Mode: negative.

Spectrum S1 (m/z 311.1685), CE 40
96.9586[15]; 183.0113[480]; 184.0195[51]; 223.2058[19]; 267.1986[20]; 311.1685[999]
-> C17H27O3S-; most likely C17H28O3S as [M-H]-. No structure assigned. Eluted at 0.4 min.
Ranked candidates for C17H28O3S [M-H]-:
  4-undecan-6-ylbenzenesulfonic acid, CCCCCC(CCCCC)c1ccc(S(=O)(=O)O)cc1: 0.07
  4-undecan-3-ylbenzenesulfonic acid, CCCCCCCCC(CC)c1ccc(S(=O)(=O)O)cc1: 0.04
  C11-LAS, CCCCCCC(CCCC)c1ccc(S(=O)(=O)O)cc1: 0.03
  none of these: 0.86

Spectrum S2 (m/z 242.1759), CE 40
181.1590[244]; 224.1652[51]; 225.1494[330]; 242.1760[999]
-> Fragments: 225.1494 C13H21O3-, 224.1652 C13H22NO2-, 181.1590 C12H21O-. C13H24NO3-; most likely C13H25NO3 as [M-H]-. No structure assigned. Eluted at 0.5 min.
Ranked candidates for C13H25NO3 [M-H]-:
  13-amino-13-oxotridecanoic acid, NC(=O)CCCCCCCCCCCC(=O)O (in silico): 0.17
  none of these: 0.83

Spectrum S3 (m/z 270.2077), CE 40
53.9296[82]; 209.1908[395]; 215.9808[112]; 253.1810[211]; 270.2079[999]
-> Fragment formulas: 253.1810 C15H25O3-, 209.1908 C14H25O-. The ion is C15H28NO3-. Eluted at 0.5 min.

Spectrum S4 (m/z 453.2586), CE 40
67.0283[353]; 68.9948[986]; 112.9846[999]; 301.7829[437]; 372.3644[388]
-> The ion is C21H36F3N2O5-. Another ion of the same compound would help confirm this. Eluted at 0.6 min.

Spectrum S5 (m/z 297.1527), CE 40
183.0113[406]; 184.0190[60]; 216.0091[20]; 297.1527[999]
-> C16H25O3S-; most likely C16H26O3S as [M-H]-. No structure assigned. Eluted at 0.7 min.
Ranked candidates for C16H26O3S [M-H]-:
  4-decan-3-ylbenzenesulfonic acid, CCCCCCCC(CC)c1ccc(S(=O)(=O)O)cc1: 0.19
  4-decan-2-ylbenzenesulfonic acid, CCCCCCCCC(C)c1ccc(S(=O)(=O)O)cc1: 0.07
  4-decylbenzenesulfonic acid, CCCCCCCCCCc1ccc(S(=O)(=O)O)cc1: 0.05
  4-decan-5-ylbenzenesulfonic acid, CCCCCC(CCCC)c1ccc(S(=O)(=O)O)cc1: 0.04
  C10-LAS, CCCCCCC(CCC)c1ccc(S(=O)(=O)O)cc1: 0.04
  none of these: 0.61

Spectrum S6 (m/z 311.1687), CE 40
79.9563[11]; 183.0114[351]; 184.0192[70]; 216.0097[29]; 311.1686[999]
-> C17H27O3S-; most likely C17H28O3S as [M-H]-. No structure assigned. Class: Benzene and substituted derivatives. Eluted at 0.9 min.
Ranked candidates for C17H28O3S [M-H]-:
  4-undecan-3-ylbenzenesulfonic acid, CCCCCCCCC(CC)c1ccc(S(=O)(=O)O)cc1: 0.13
  4-undecan-6-ylbenzenesulfonic acid, CCCCCC(CCCCC)c1ccc(S(=O)(=O)O)cc1: 0.11
  C11-LAS, CCCCCCC(CCCC)c1ccc(S(=O)(=O)O)cc1: 0.07
  4-undecan-2-ylbenzenesulfonic acid, CCCCCCCCCC(C)c1ccc(S(=O)(=O)O)cc1: 0.07
  none of these: 0.62

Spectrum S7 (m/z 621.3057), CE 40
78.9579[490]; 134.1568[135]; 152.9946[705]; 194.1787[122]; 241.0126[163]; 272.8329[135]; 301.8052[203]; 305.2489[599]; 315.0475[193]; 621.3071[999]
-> Main product ions: 315.0475 C9H16O10P-, 305.2489 C20H33O2-, 241.0126 C6H10O8P-. Fragments are those of a lysophosphatidylinositol. Mass fits LPI 20:3, C29H51O12P, as [M-H]-. The chain is known only by its carbons and double bonds. Eluted at 1.0 min.

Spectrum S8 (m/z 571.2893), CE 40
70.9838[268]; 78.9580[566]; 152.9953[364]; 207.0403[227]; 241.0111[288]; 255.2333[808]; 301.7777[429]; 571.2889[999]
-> Fragments are those of a lysophosphatidylinositol. Mass fits LPI 16:0, C25H49O12P, as [M-H]-. The spectrum gives chain length, not branching or attachment site. Eluted at 1.1 min.

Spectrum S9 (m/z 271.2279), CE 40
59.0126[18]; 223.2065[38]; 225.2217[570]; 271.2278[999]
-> The ion is C16H31O3-. Eluted at 1.1 min.

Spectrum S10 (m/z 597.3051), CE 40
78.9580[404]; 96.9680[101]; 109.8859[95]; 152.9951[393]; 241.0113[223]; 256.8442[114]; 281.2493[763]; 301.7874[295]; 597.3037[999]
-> LPI 18:1, C27H51O12P, [M-H]-; lysophosphatidylinositol by its class-specific fragments. Double-bond position and branching are not determined. Eluted at 1.2 min.

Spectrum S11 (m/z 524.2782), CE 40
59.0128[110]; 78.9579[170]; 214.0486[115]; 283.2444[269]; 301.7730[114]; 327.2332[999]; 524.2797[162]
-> Peaks explained: 327.2332 C22H31O2-, 214.0486 C5H13NO6P-. Level 3: LPE 22:6 | C27H44NO7P | [M-H]-. Double-bond position and branching are not determined. Eluted at 1.2 min.

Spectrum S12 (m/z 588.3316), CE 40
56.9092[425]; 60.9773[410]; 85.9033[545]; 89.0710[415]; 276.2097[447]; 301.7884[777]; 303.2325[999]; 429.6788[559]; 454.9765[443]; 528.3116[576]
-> LPC 20:4, C28H50NO7P, [M+HCOO]-; lysophosphatidylcholine by its class-specific fragments. Double-bond position and branching are not determined. Eluted at 1.2 min.

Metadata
Organism: Homo sapiens; Rickettsia parkeri
Mass spectrometer: Thermo Q Exactive HF hybrid Orbitrap
Run details: material: A549 cells; treatment: Rickettsia parkeri infection; time: 4 days; strain: A549
Dataset: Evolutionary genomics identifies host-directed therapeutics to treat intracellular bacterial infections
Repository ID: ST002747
